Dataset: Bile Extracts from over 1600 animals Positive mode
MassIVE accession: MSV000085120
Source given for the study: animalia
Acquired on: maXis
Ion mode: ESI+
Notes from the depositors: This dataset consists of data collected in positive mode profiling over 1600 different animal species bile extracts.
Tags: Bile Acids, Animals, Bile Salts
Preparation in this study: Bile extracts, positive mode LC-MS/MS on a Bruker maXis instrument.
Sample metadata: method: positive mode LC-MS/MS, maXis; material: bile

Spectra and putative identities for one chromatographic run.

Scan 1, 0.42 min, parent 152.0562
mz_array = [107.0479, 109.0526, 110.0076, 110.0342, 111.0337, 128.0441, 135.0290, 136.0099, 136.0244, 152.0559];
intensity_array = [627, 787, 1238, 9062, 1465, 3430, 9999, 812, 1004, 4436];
Composition C5H6N5O+; not identified further. Class: Imidazopyrimidines.
Annotated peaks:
  110.0342 C4H4N3O+ (CH2N2 lost)
  135.0290 C5H3N4O+ (NH3 lost)
  152.0559 precursor

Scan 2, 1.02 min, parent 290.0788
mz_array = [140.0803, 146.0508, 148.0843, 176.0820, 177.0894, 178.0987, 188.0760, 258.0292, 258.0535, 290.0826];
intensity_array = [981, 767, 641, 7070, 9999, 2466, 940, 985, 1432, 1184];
Not annotated.

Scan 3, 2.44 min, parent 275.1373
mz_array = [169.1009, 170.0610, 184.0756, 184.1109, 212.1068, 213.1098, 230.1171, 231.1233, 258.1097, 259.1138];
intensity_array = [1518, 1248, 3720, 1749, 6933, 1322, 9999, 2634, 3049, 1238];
Formula C15H18N2O3 ([M+H]+), rings plus double bonds: 8. No structure assigned.
Annotated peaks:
  169.1009 C13H13+ (C2H6N2O3 lost)
  184.0756 C12H10NO+ (C3H9NO2 lost)
  184.1109 C13H14N+ (C2H5NO3 lost)
  212.1068 C14H14NO+ (CH5NO2 lost)
  230.1171 C14H16NO2+ (CH3NO lost)
  258.1097 C15H16NO3+ (NH3 lost)

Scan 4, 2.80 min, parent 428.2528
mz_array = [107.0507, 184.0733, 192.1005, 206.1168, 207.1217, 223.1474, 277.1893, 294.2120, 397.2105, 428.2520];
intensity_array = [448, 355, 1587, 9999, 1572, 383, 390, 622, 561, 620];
Composition C24H34N3O4+; not identified further. Class: Benzene and substituted derivatives.
Annotated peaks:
  192.1005 C11H14NO2+
  206.1168 C12H16NO2+
  397.2105 C23H29N2O4+ (CH5N lost)
  428.2520 precursor

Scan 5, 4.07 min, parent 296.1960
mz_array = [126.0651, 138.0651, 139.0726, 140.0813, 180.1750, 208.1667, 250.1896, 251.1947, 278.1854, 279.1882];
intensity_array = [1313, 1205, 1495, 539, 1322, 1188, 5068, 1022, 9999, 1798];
C15H26N3O3+; most likely C15H25N3O3 as [M+H]+. No structure assigned.
Annotated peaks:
  126.0651 C5H8N3O+ (C10H18O2 lost)
  138.0651 C6H8N3O+ (C9H18O2 lost)
  139.0726 C6H9N3O+•
  140.0813 C6H10N3O+ (C9H16O2 lost)
  180.1750 C12H22N+ (C3H4N2O3 lost)
  250.1896 C14H24N3O+ (CH2O2 lost)
  278.1854 C15H24N3O2+ (H2O lost)

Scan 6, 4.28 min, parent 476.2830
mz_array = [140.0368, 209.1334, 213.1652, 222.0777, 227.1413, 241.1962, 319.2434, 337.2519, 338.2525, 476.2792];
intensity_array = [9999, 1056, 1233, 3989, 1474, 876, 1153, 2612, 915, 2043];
Composition C27H42NO4S+; not identified further. Class: Steroids and steroid derivatives.
Annotated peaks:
  140.0368 C3H10NO3S+
  213.1652 C13H25S+
  222.0777 C8H16NO4S+
  227.1413 C16H19O+
  241.1962 C15H29S+
  319.2434 C21H35S+ (C6H7NO4 lost)
  337.2519 C24H33O+ (C3H9NO3S lost)
  476.2792 precursor

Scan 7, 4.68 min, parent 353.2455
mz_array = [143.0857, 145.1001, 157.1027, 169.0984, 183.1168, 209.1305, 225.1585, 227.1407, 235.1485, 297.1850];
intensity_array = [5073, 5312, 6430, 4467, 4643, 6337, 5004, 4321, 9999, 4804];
Composition C24H33O2+; not identified further. Class: Steroids and steroid derivatives.
Annotated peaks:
  143.0857 C11H11+
  145.1001 C11H13+
  183.1168 C14H15+ (C10H18O2 lost)
  209.1305 C16H17+ (C8H16O2 lost)
  227.1407 C16H19O+ (C8H14O lost)
  235.1485 C18H19+ (C6H14O2 lost)
  297.1850 C20H25O2+ (C4H8 lost)

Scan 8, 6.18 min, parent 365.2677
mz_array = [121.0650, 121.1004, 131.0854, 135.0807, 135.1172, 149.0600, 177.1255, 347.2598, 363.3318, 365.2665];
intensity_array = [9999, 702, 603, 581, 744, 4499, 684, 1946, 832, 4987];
Composition C22H37O4+; not identified further.
Annotated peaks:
  121.0650 C8H9O+
  121.1004 C9H13+
  131.0854 C10H11+
  135.0807 C9H11O+
  135.1172 C10H15+
  149.0600 C9H9O2+
  177.1255 C12H17O+ (C10H20O3 lost)
  365.2665 precursor

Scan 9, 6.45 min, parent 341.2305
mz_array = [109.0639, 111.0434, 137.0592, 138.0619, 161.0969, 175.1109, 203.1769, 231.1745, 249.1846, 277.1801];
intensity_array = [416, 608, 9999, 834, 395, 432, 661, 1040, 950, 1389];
C19H33O5+; most likely C19H32O5 as [M+H]+. No structure assigned.
Ranked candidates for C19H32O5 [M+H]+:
  COC(=O)CCCCCCCCCCC1(OC)OC(=O)C(C)=C1C (0.26)
  CCOC(=O)CCCCCCCCCCC1(O)OC(=O)C(C)=C1C (in silico) (0.03)
  something else (0.71)
Annotated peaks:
  109.0639 C7H9O+
  111.0434 C6H7O2+
  137.0592 C8H9O2+
  175.1109 C12H15O+ (C7H18O4 lost)
  231.1745 C16H23O+ (C3H10O4 lost)
  249.1846 C16H25O2+ (C3H8O3 lost)
  277.1801 C17H25O3+ (C2H8O2 lost)

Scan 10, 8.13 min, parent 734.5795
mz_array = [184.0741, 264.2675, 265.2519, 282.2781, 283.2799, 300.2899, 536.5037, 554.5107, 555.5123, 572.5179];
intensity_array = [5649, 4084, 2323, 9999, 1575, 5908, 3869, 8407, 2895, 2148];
Level 3: C40H79NO10 | [M+H]+ | HexCer 34:0;O4 or isomer. Only the total of carbons and double bonds is known. Class: hexosylceramide.
Annotated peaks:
  264.2675 C18H34N+
  265.2519 C18H33O+
  282.2781 C18H36NO+
  300.2899 C18H38NO2+
  536.5037 C34H66NO3+ (C6H14O7 lost)
  554.5107 C34H68NO4+ (C6H12O6 lost)
  572.5179 C38H68O3+•

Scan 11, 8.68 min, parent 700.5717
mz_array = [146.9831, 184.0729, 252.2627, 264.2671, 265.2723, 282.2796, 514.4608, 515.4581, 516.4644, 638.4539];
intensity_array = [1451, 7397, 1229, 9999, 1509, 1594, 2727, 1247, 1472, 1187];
Level 3: HexCer 18:1;O2/16:0 | C40H77NO8 | [M+H]+. Double-bond positions are not determined.
Annotated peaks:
  264.2671 C18H34N+
  282.2796 C18H36NO+

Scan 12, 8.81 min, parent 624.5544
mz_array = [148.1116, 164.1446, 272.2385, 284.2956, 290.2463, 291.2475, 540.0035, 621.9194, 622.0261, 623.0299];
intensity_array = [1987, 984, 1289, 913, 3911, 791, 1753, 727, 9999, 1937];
No confident match or formula.

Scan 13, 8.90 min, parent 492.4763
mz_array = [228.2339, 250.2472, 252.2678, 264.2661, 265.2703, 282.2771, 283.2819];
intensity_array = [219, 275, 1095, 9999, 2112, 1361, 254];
Lipid: Cer 18:1;O2/14:0 (C32H63NO3, [M+H-H2O]+).
Annotated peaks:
  252.2678 C17H34N+
  264.2661 C18H34N+
  282.2771 C18H36NO+

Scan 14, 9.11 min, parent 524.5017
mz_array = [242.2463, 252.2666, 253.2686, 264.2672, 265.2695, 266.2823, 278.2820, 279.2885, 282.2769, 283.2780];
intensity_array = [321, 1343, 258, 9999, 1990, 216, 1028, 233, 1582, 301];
Level 3: Cer 18:1;O2/15:0 | C33H65NO3 | [M+H]+.
Annotated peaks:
  252.2666 C17H34N+
  264.2672 C18H34N+
  278.2820 C19H36N+
  282.2769 C18H36NO+

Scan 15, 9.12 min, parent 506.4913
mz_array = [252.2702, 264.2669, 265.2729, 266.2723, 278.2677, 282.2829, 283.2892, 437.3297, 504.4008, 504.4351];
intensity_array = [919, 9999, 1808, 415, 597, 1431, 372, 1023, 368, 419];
[M+H-H2O]+ of Cer 18:1;O2/15:0, C33H65NO3 (rule-based lipid annotation). Double-bond positions are not determined.
Annotated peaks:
  264.2669 C18H34N+

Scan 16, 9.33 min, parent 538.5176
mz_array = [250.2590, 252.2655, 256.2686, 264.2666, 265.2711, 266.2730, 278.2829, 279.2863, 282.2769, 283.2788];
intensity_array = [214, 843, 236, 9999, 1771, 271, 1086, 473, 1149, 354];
Cer 18:1;O2/16:0, C34H67NO3, [M+H]+; ceramide by its class-specific fragments.
Annotated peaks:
  264.2666 C18H34N+
  278.2829 C19H36N+
  282.2769 C18H36NO+

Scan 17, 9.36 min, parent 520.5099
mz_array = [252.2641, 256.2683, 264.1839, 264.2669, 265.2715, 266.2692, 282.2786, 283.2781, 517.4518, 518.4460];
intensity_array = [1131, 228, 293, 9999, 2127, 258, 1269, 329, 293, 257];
Cer 18:1;O2/16:0, C34H67NO3, [M+H-H2O]+; ceramide by its class-specific fragments.
Annotated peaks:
  264.2669 C18H34N+
  282.2786 C18H36NO+

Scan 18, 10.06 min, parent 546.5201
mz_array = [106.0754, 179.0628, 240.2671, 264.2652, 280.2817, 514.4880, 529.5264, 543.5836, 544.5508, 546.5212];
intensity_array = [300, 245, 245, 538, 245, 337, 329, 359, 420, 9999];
ceramide; Cer 18:1;O2/18:1; C36H69NO3; [M+H-H2O]+.
Annotated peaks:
  240.2671 C16H34N+
  546.5212 precursor
